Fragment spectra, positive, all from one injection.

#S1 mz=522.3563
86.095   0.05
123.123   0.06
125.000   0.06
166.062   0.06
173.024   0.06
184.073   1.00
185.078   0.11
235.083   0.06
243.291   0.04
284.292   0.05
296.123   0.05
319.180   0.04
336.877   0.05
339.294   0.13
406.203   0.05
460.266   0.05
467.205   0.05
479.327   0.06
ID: Ion formula C26H53NO7P+; adduct and structure open. Likely class: Glycerophospholipids. It comes off at 6.8 min.
Peak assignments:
  86.095: C5H12N+
  125.000: C2H6O4P+
  166.062: C5H13NO3P+
  184.073: C5H15NO4P+

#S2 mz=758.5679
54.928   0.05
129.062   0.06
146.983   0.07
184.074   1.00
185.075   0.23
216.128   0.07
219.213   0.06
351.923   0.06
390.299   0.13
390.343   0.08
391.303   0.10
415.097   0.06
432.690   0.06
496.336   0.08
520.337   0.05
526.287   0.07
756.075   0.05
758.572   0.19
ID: Likely formula C42H80NO8P ([M+H]+, ion C42H81NO8P+). Likely class: Glycerophospholipids. It comes off at 7.4 min.
Peak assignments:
  146.983: C4H4O4P+
  184.074: C5H15NO4P+
  390.299: C24H40NO3+
  496.336: C24H51NO7P+
  520.337: C26H51NO7P+
  758.572: C42H81NO8P+ (precursor)

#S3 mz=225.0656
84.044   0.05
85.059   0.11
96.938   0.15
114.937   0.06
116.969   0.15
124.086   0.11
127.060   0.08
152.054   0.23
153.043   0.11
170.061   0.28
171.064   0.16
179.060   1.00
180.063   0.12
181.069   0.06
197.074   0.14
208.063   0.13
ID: Likely formula C13H8N2O2 ([M+H]+, ion C13H9N2O2+). It comes off at 10.1 min.
Peak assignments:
  170.061: C11H8NO+ (C2HNO lost)
  179.060: C12H7N2+ (CH2O2 lost)
Candidates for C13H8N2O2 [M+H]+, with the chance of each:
  phenazine-1-carboxylic acid, O=C(O)c1cccc2nc3ccccc3nc12, p=0.44
  not listed, p=0.56

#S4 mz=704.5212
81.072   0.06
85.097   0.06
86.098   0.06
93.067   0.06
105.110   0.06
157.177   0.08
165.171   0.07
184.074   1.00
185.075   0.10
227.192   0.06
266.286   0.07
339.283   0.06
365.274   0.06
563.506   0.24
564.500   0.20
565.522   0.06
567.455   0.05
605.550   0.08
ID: Ion formula C38H75NO8P+; adduct and structure open. Likely class: Glycerophospholipids. It comes off at 9.6 min.
Peak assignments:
  86.098: C5H12N+
  184.074: C5H15NO4P+
  266.286: C18H36N+
  563.506: C36H67O4+
  564.500: C35H66NO4+
  565.522: C36H69O4+
  567.455: C34H64O4P+

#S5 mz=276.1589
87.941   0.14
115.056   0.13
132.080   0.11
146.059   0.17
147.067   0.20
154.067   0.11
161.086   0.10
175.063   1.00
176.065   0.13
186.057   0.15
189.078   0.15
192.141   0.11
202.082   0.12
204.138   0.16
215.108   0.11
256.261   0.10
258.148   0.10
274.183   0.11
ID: Likely formula C16H21NO3 ([M+H]+, ion C16H22NO3+). Likely class: Quinolines and derivatives. It comes off at 11.6 min.
Peak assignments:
  132.080: C9H10N+
  146.059: C9H8NO+
  204.138: C13H18NO+ (C3H4O2 lost)
  215.108: C14H15O2+ (C2H7NO lost)
  258.148: C16H20NO2+ (H2O lost)
Candidates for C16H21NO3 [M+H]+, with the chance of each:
  3-hydroxy-2-(7-hydroxyheptyl)-1H-quinolin-4-one, OCCCCCCCc1nc2ccccc2c(O)c1O (in silico), p=0.09
  CCCC(O)CCCc1nc2ccccc2c(O)c1O (in silico), p=0.03
  not listed, p=0.88

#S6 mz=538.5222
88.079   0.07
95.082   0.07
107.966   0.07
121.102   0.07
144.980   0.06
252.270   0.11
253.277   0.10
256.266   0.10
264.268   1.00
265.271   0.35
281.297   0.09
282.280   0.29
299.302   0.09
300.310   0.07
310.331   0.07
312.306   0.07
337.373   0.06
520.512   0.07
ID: Level 3: Cer 18:1;O2/16:0 | C34H67NO3 | [M+H]+. It comes off at 12.5 min.
Peak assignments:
  121.102: C9H13+
  252.270: C17H34N+
  264.268: C18H34N+
  282.280: C18H36NO+
  520.512: C34H66NO2+ (H2O lost)

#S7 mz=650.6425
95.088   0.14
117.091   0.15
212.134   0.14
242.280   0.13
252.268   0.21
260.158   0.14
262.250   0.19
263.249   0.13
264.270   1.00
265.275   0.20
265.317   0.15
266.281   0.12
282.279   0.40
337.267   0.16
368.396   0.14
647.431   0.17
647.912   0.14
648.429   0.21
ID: Fragments are those of a ceramide. Mass fits Cer 18:1;O2/24:0, C42H83NO3, as [M+H]+. Double-bond positions are not determined. It comes off at 10.0 min.
Peak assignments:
  117.091: C6H13O2+
  252.268: C17H34N+
  264.270: C18H34N+
  282.279: C18H36NO+

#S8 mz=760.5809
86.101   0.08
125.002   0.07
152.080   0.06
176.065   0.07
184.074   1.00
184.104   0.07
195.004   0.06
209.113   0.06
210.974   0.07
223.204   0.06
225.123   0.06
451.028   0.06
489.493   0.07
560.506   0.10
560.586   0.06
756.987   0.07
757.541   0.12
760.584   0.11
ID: Lipid PC 34:1 (C42H82NO8P, [M+H]+); chains and positions are not fixed. It comes off at 12.6 min.
Peak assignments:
  184.074: C5H15NO4P+
  225.123: C9H22O4P+
  560.506: C36H66NO3+
  760.584: C42H83NO8P+ (precursor)

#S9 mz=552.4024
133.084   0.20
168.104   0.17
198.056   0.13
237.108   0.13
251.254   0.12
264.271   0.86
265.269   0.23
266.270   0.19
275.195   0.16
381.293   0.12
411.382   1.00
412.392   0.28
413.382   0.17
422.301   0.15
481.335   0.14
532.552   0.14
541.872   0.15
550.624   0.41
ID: [M+H]+ of LPE 23:0, C28H58NO7P (rule-based lipid annotation). The spectrum gives chain length, not branching or attachment site. It comes off at 9.3 min.
Peak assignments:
  411.382: C26H51O3+
  422.301: C21H45NO5P+

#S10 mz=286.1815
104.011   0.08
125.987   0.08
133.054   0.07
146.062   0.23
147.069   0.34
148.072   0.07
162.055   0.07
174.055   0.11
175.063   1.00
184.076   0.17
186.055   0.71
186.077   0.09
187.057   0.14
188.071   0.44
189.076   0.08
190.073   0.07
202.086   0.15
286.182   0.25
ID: Likely formula C18H23NO2 ([M+H]+, ion C18H24NO2+). Likely class: Quinolines and derivatives. It comes off at 11.2 min.
Peak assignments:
  162.055: C9H8NO2+
  174.055: C10H8NO2+
  184.076: C12H10NO+
  186.055: C11H8NO2+
  188.071: C11H10NO2+ (C7H14 lost)
  202.086: C12H12NO2+ (C6H12 lost)
  286.182: C18H24NO2+ (precursor)
Candidates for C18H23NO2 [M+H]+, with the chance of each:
  1-hydroxy-2-(non-1-en-1-yl)quinolin-4-one, CCCCCCCC=Cc1cc(=O)c2ccccc2n1O, p=0.30
  CCCCCCCC=Cc1[nH]c2ccccc2c(=O)c1O (in silico), p=0.12
  not listed, p=0.58

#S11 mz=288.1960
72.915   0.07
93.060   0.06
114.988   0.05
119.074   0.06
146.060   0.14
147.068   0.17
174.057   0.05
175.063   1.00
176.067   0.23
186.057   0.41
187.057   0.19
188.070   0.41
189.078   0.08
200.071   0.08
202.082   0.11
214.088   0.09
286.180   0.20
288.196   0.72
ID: Ion formula C18H26NO2+; adduct and structure open. Likely class: Quinolines and derivatives. It comes off at 10.0 min.
Peak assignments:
  146.060: C9H8NO+
  174.057: C10H8NO2+
  188.070: C11H10NO2+
  288.196: C18H26NO2+ (precursor)

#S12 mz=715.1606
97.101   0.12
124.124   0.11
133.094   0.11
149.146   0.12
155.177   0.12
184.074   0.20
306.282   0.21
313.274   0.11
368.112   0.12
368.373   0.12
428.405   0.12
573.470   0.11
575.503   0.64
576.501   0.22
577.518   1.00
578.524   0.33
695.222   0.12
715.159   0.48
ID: Unassigned. It comes off at 8.8 min.

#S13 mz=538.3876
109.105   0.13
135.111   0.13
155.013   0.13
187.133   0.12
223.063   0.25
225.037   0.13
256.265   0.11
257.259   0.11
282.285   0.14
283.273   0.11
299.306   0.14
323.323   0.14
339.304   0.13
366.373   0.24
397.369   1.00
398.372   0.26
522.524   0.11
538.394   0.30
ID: LPE 22:0, C27H56NO7P, [M+H]+; lysophosphatidylethanolamine by its class-specific fragments. Branching and the place of the chain on the backbone are not determined. It comes off at 8.9 min.
Peak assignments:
  187.133: C10H19O3+
  256.265: C16H34NO+
  339.304: C25H39+
  366.373: C24H48NO+
  397.369: C25H49O3+

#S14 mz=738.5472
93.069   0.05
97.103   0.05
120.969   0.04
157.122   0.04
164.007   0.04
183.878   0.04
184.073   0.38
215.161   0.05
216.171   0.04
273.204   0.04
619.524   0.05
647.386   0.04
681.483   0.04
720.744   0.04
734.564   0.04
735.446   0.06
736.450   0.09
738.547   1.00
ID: Formula only (level 4): ion C42H77NO7P+; adduct uncertain. It comes off at 10.7 min.
Peak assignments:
  93.069: C7H9+
  120.969: C2H2O4P+
  157.122: C9H17O2+
  184.073: C5H15NO4P+
  273.204: C15H29O4+
  619.524: C39H72O3P+
  681.483: C39H70O7P+ (C3H7N lost)
  738.547: C42H77NO7P+ (precursor)

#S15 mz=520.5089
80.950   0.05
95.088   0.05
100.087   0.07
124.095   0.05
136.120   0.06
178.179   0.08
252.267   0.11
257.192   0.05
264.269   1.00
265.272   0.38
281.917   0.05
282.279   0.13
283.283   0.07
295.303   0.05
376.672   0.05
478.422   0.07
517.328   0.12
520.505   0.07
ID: Head-group and chain ions give ceramide: Cer 18:1;O2/16:0, C34H67NO3, [M+H-H2O]+. Double-bond positions are not determined. It comes off at 12.6 min.
Peak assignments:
  252.267: C17H34N+
  264.269: C18H34N+
  282.279: C18H36NO+
  520.505: C34H66NO2+ (precursor)

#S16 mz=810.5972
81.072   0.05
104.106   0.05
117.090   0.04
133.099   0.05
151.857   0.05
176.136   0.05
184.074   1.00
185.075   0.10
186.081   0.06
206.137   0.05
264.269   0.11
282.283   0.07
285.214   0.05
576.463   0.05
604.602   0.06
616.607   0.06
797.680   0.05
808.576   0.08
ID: PC 38:4, C46H84NO8P, [M+H]+; phosphatidylcholine by its class-specific fragments. Only the total of carbons and double bonds is known. It comes off at 9.8 min.
Peak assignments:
  104.106: C5H14NO+
  184.074: C5H15NO4P+
  206.137: C9H20NO4+
  264.269: C18H34N+
  576.463: C35H62NO5+
  604.602: C40H78NO2+

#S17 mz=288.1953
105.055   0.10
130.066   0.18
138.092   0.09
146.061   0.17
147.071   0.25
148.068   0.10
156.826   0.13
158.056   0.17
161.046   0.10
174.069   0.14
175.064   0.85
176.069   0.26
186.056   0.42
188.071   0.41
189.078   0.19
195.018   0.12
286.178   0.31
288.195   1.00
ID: Ion formula C18H26NO2+; adduct and structure open. Likely class: Quinolines and derivatives. It comes off at 9.5 min.
Peak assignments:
  130.066: C9H8N+
  138.092: C8H12NO+
  146.061: C9H8NO+
  188.071: C11H10NO2+
  288.195: C18H26NO2+ (precursor)

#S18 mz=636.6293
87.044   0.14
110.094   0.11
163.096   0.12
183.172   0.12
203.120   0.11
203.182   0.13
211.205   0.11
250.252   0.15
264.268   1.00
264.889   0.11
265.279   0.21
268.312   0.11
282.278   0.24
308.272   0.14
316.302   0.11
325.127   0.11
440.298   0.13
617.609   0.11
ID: Lipid: Cer 18:1;O2/23:0 (C41H81NO3, [M+H]+). It comes off at 10.5 min.
Peak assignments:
  87.044: C4H7O2+
  211.205: C14H27O+
  250.252: C17H32N+
  264.268: C18H34N+
  282.278: C18H36NO+
  316.302: C22H38N+

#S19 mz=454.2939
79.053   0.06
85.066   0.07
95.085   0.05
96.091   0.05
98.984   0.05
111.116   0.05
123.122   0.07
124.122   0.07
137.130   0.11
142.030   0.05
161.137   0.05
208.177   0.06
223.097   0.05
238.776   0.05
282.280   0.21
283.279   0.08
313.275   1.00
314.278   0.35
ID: Level 3: LPE 16:0 | C21H44NO7P | [M+H]+. Branching and the place of the chain on the backbone are not determined. It comes off at 6.7 min.
Peak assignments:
  79.053: C6H7+
  95.085: C7H11+
  98.984: H4O4P+
  111.116: C8H15+
  223.097: C12H15O4+
  282.280: C18H36NO+
  313.275: C19H37O3+

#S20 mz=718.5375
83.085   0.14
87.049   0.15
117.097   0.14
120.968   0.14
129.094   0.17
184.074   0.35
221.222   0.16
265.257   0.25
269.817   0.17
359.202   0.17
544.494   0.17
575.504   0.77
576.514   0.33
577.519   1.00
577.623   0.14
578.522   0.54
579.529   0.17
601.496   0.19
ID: Ion formula C39H77NO8P+; adduct and structure open. Likely class: Glycerophospholipids. It comes off at 10.5 min.
Peak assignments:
  83.085: C6H11+
  120.968: C2H2O4P+
  544.494: C32H66NO5+
  575.504: C37H67O4+
  576.514: C33H71NO4P+
  577.519: C37H69O4+
  601.496: C35H70O5P+

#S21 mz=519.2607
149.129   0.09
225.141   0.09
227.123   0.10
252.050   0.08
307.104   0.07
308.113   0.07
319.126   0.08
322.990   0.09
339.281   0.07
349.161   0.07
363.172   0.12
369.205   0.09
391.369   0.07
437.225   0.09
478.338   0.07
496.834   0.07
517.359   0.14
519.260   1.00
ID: Not annotated. It comes off at 8.2 min.

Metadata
Study organism: Homo sapiens
Acquired on: maXis
Preparation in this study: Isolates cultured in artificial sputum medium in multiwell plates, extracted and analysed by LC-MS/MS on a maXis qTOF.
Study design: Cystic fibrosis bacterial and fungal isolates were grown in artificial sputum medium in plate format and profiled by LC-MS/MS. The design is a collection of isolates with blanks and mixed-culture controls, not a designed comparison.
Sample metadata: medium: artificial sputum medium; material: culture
Project: CF Strains ASM Media
Accession: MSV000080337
